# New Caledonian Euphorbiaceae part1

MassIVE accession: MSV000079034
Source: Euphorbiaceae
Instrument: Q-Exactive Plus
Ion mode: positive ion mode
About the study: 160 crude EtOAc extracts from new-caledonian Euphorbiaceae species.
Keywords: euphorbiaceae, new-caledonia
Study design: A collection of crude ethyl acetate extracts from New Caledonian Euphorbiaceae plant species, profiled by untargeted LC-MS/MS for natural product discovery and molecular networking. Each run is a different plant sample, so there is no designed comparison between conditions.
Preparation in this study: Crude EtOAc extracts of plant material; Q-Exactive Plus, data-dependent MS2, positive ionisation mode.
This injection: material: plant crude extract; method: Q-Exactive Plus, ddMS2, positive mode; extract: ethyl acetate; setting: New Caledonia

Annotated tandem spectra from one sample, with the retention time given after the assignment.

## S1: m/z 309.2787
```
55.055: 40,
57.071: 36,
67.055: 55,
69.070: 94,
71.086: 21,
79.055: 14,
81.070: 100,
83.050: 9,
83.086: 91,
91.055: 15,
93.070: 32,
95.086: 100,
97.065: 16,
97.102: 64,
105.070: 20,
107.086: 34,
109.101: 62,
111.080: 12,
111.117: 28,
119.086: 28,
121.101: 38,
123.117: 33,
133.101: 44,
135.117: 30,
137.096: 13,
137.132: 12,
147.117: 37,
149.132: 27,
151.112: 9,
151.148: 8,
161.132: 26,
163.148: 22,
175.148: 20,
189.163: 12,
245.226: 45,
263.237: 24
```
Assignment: FA 18:2 ethyl ester, C20H36O2, [M+H]+ (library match). Retention time: 8.3 min.
Peak formulas, by exact mass: 263.237 C18H31O+ (C2H6O lost); 245.226 C18H29+ (C2H8O2 lost); 163.148 C12H19+; 161.132 C12H17+; 151.148 C11H19+; 151.112 C10H15O+; 149.132 C11H17+; 147.117 C11H15+; 137.132 C10H17+; 123.117 C9H15+; 119.086 C9H11+; 111.117 C8H15+; 111.080 C7H11O+; 109.101 C8H13+; 107.086 C8H11+; 105.070 C8H9+; 97.102 C7H13+; 97.065 C6H9O+; 95.086 C7H11+; 93.070 C7H9+; 91.055 C7H7+; 83.086 C6H11+; 83.050 C5H7O+; 81.070 C6H9+; 79.055 C6H7+

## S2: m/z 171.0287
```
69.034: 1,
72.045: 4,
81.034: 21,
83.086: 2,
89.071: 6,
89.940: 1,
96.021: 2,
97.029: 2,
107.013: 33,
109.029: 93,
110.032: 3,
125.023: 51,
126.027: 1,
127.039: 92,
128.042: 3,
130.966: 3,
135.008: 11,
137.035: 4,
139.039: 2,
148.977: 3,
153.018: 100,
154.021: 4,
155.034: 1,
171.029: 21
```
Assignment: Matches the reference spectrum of Gallic acid. Formula C7H6O5, ion [M+H]+, structure O=C(O)c1cc(O)c(O)c(O)c1. Retention time: 1.4 min.
Peak formulas, by exact mass: 171.029 C7H7O5+ (precursor); 153.018 C7H5O4+ (H2O lost); 127.039 C6H7O3+ (CO2 lost); 125.023 C6H5O3+ (CH2O2 lost); 109.029 C6H5O2+ (CH2O3 lost); 97.029 C5H5O2+ (C2H2O3 lost); 81.034 C5H5O+ (C2H2O4 lost); 69.034 C4H5O+

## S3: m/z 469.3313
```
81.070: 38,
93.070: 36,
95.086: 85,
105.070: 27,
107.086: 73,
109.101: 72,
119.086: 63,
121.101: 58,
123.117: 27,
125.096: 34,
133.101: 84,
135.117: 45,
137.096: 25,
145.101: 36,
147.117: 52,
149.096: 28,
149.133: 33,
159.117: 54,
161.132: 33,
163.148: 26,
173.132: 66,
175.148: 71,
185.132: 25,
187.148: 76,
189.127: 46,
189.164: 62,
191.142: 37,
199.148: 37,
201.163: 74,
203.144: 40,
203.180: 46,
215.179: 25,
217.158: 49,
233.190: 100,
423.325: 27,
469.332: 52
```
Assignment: Formula C30H44O4 ([M+H]+), rings plus double bonds: 9. No structure assigned. Retention time: 6.2 min.
Peak formulas, by exact mass: 469.332 C30H45O4+ (precursor); 423.325 C29H43O2+ (CH2O2 lost); 233.190 C16H25O+; 217.158 C15H21O+; 215.179 C16H23+; 203.180 C15H23+; 203.144 C14H19O+; 201.163 C15H21+; 199.148 C15H19+; 191.142 C13H19O+; 189.164 C14H21+; 189.127 C13H17O+; 187.148 C14H19+; 185.132 C14H17+; 175.148 C13H19+; 173.132 C13H17+; 163.148 C12H19+; 161.132 C12H17+; 159.117 C12H15+; 149.133 C11H17+; 149.096 C10H13O+; 147.117 C11H15+; 145.101 C11H13+; 137.096 C9H13O+; 125.096 C8H13O+; 123.117 C9H15+; 119.086 C9H11+; 109.101 C8H13+; 107.086 C8H11+; 105.070 C8H9+; 95.086 C7H11+; 93.070 C7H9+; 81.070 C6H9+

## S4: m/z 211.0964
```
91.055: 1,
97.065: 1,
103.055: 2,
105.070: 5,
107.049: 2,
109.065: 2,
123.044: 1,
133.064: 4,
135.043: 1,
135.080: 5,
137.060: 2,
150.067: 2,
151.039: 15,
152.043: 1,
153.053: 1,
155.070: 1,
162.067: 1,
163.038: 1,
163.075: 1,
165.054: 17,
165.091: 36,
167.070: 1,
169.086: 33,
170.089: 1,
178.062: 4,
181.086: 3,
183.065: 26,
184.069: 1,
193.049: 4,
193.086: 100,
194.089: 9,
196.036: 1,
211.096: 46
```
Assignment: Level 3: C11H14O4 | [M+H]+ | Methylxanthoxylin or isomer | COc1cc(OC)c(C(C)=O)c(O)c1C. Retention time: 3.3 min.
Peak formulas, by exact mass: 211.096 C11H15O4+ (precursor); 193.086 C11H13O3+ (H2O lost); 169.086 C9H13O3+ (C2H2O lost); 165.091 C10H13O2+ (CH2O2 lost); 133.064 C9H9O+ (C2H6O3 lost); 105.070 C8H9+

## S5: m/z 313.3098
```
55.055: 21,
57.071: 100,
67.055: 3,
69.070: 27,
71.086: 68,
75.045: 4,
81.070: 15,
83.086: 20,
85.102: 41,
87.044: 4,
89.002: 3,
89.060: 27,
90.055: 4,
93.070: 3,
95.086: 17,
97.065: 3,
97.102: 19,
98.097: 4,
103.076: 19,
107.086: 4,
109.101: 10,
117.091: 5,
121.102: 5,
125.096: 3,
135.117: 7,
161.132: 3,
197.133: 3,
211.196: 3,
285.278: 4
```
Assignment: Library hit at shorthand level: FA 20:0 | C20H40O2 | [M+H]+. Retention time: 9.1 min.
Peak formulas, by exact mass: 103.076 C5H11O2+; 97.102 C7H13+; 95.086 C7H11+; 85.102 C6H13+; 83.086 C6H11+; 81.070 C6H9+; 71.086 C5H11+; 69.070 C5H9+; 57.071 C4H9+; 55.055 C4H7+

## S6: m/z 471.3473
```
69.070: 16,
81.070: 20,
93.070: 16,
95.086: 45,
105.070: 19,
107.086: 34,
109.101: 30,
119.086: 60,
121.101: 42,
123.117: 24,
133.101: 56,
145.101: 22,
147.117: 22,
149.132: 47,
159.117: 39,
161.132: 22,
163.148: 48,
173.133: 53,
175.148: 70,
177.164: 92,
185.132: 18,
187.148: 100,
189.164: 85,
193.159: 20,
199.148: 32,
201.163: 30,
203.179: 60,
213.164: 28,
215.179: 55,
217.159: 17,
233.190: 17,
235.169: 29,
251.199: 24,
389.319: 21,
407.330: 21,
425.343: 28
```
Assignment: C30H46O4, [M+H]+: C1(=O)CCC2(C)C(C(O)CC3(C)C2CCC2C4C(C(=C)C)CCC4(C(=O)O)CCC23C)C1(C)C or an isomer (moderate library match). Retention time: 6.0 min.
Peak formulas, by exact mass: 407.330 C29H43O+ (CH2O2 + H2O lost); 217.159 C15H21O+; 215.179 C16H23+; 213.164 C16H21+; 203.179 C15H23+; 201.163 C15H21+; 199.148 C15H19+; 193.159 C13H21O+; 189.164 C14H21+; 187.148 C14H19+; 185.132 C14H17+; 177.164 C13H21+; 175.148 C13H19+; 173.133 C13H17+; 163.148 C12H19+; 161.132 C12H17+; 159.117 C12H15+; 149.132 C11H17+; 147.117 C11H15+; 145.101 C11H13+; 123.117 C9H15+; 119.086 C9H11+; 109.101 C8H13+; 107.086 C8H11+; 105.070 C8H9+; 95.086 C7H11+; 93.070 C7H9+; 81.070 C6H9+

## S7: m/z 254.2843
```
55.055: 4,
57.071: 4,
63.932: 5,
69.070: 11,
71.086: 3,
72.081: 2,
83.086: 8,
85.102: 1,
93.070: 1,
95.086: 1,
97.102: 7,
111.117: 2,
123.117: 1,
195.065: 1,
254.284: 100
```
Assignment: [M+H]+ of 2-methyl-6-undecylpiperidine (C17H35N); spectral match. CCCCCCCCCCCC1CCCC(C)N1 Chain isomers are possible. Retention time: 5.1 min.
Peak formulas, by exact mass: 254.284 C17H36N+ (precursor); 111.117 C8H15+; 97.102 C7H13+; 85.102 C6H13+; 83.086 C6H11+; 71.086 C5H11+; 69.070 C5H9+; 57.071 C4H9+; 55.055 C4H7+

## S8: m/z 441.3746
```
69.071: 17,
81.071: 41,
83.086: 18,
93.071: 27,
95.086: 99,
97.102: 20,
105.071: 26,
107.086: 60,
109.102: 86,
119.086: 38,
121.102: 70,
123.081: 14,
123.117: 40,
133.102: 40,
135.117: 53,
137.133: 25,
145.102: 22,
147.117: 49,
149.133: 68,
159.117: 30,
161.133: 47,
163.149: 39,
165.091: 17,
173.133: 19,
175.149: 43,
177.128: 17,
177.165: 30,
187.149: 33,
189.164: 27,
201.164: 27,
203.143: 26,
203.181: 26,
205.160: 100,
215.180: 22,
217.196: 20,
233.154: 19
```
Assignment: Level 4: C30H48O2 | [M+H]+. Retention time: 6.7 min.
Peak formulas, by exact mass: 233.154 C15H21O2+; 217.196 C16H25+; 215.180 C16H23+; 205.160 C14H21O+; 203.181 C15H23+; 203.143 C14H19O+; 201.164 C15H21+; 189.164 C14H21+; 187.149 C14H19+; 177.165 C13H21+; 177.128 C12H17O+; 175.149 C13H19+; 173.133 C13H17+; 165.091 C10H13O2+; 163.149 C12H19+; 161.133 C12H17+; 159.117 C12H15+; 149.133 C11H17+; 147.117 C11H15+; 145.102 C11H13+; 137.133 C10H17+; 123.117 C9H15+; 123.081 C8H11O+; 119.086 C9H11+; 109.102 C8H13+; 107.086 C8H11+; 105.071 C8H9+; 97.102 C7H13+; 95.086 C7H11+; 93.071 C7H9+; 83.086 C6H11+; 81.071 C6H9+; 69.071 C5H9+

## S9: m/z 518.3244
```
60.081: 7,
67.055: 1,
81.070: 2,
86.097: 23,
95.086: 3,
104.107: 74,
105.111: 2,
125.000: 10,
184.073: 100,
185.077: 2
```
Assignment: Lipid: LPC 18:3 (C26H48NO7P, [M+H]+). The chain is known only by its carbons and double bonds. Retention time: 5.3 min.
Peak formulas, by exact mass: 184.073 C5H15NO4P+; 125.000 C2H6O4P+; 104.107 C5H14NO+; 86.097 C5H12N+; 60.081 C3H10N+

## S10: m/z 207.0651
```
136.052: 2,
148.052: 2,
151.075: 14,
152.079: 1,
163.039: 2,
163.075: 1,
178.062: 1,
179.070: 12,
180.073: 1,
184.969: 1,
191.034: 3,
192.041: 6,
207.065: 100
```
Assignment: [M+H]+, C11H10O4, COc1cc2ccc(=O)oc2cc1OC, Scoparone [level 2]. Retention time: 2.5 min.
Peak formulas, by exact mass: 207.065 C11H11O4+ (precursor); 192.041 C10H8O4+•; 191.034 C10H7O4+ (CH4 lost); 179.070 C10H11O3+ (CO lost); 163.075 C10H11O2+ (CO2 lost); 163.039 C9H7O3+ (C2H4O lost); 151.075 C9H11O2+ (C2O2 lost); 148.052 C9H8O2+•; 136.052 C8H8O2+•

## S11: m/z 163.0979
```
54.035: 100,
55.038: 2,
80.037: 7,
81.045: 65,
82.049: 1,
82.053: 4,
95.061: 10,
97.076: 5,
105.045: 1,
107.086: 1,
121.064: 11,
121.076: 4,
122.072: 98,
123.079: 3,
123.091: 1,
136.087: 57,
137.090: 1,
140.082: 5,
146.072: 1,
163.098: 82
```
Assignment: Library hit: CCc1noc(C2CN=CNC2)n1; C8H12N4O; [M+H-H2O]+. Retention time: 9.4 min.
Peak formulas, by exact mass: 163.098 C8H11N4+ (precursor); 136.087 C7H10N3+ (HCN lost); 122.072 C6H8N3+ (C2H3N lost); 121.076 C7H9N2+ (CH2N2 lost); 97.076 C5H9N2+ (C3H2N2 lost); 95.061 C5H7N2+ (C3H4N2 lost); 81.045 C4H5N2+ (C4H6N2 lost); 54.035 C3H4N+

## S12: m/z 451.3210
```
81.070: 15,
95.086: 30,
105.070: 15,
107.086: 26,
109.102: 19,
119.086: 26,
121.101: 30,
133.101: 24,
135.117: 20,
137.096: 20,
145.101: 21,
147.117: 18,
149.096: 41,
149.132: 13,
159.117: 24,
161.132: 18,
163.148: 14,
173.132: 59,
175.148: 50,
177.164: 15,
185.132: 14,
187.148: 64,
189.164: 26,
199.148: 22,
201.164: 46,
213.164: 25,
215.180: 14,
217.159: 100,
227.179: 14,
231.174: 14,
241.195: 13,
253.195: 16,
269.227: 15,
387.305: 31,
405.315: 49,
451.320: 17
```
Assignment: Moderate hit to Dysolenticin B, CC(C)=CC1C=C(C2CCC3(C)C4=CCC5C(C)(C)C(=O)CCC5(C)C4CCC23C)C(=O)O1; C30H42O3 as [M+H]+. The formula is firmer than the structure. Retention time: 6.2 min.
Peak formulas, by exact mass: 451.320 C30H43O3+ (precursor); 405.315 C29H41O+ (CH2O2 lost); 387.305 C29H39+ (CH2O2 + H2O lost); 253.195 C19H25+; 241.195 C18H25+; 231.174 C16H23O+; 227.179 C17H23+; 217.159 C15H21O+; 215.180 C16H23+; 213.164 C16H21+; 201.164 C15H21+; 199.148 C15H19+; 189.164 C14H21+; 187.148 C14H19+; 185.132 C14H17+; 177.164 C13H21+; 175.148 C13H19+; 173.132 C13H17+; 163.148 C12H19+; 161.132 C12H17+; 159.117 C12H15+; 149.132 C11H17+; 147.117 C11H15+; 145.101 C11H13+; 119.086 C9H11+; 107.086 C8H11+

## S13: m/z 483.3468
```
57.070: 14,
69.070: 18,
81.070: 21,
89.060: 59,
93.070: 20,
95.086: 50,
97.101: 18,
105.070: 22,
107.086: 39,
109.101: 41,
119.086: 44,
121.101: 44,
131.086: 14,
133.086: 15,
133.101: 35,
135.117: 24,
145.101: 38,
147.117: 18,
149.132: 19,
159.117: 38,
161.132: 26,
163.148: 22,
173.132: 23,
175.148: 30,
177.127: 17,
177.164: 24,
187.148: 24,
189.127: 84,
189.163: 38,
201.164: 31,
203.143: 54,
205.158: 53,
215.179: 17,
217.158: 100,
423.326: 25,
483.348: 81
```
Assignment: Level 3: C31H46O4 | [M+H]+ | O=C1CCC2(C)C(CCC3(C)C2C(=O)C=C2C4CC(C)(C(=O)OC)CCC4(C)CCC23C)C1(C)C or isomer Alternative with the same formula: COC(=O)C1(C)CCC2(C)CCC3(C)C(=C2C1)CC(=O)C1C2(C)CCC(=O)C(C)(C)C2CCC13C. Retention time: 7.2 min.
Peak formulas, by exact mass: 483.348 C31H47O4+ (precursor); 423.326 C29H43O2+ (C2H4O2 lost); 217.158 C15H21O+; 205.158 C14H21O+; 189.163 C14H21+; 187.148 C14H19+; 177.127 C12H17O+; 175.148 C13H19+; 173.132 C13H17+; 163.148 C12H19+; 161.132 C12H17+; 159.117 C12H15+; 149.132 C11H17+; 147.117 C11H15+; 145.101 C11H13+; 131.086 C10H11+; 119.086 C9H11+; 109.101 C8H13+; 107.086 C8H11+; 105.070 C8H9+; 95.086 C7H11+; 93.070 C7H9+; 81.070 C6H9+; 69.070 C5H9+

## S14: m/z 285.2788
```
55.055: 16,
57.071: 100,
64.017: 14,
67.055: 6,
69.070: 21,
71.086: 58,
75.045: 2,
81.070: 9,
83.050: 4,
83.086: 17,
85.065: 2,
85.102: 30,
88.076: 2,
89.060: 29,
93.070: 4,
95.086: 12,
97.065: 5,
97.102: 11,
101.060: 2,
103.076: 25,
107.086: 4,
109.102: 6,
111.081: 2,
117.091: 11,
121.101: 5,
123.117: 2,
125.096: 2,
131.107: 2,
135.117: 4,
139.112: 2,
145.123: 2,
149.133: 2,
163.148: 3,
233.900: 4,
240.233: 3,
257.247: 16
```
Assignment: [M+H]+ of C18H36O2. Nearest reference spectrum Methyl heptadecanoate, COC(=O)CCCCCCCCCCCCCCCC; the fit is partial, so an isomer is as likely. Chain isomers are possible. Retention time: 8.7 min.
Peak formulas, by exact mass: 103.076 C5H11O2+; 95.086 C7H11+; 83.086 C6H11+; 81.070 C6H9+; 71.086 C5H11+; 69.070 C5H9+; 67.055 C5H7+; 57.071 C4H9+
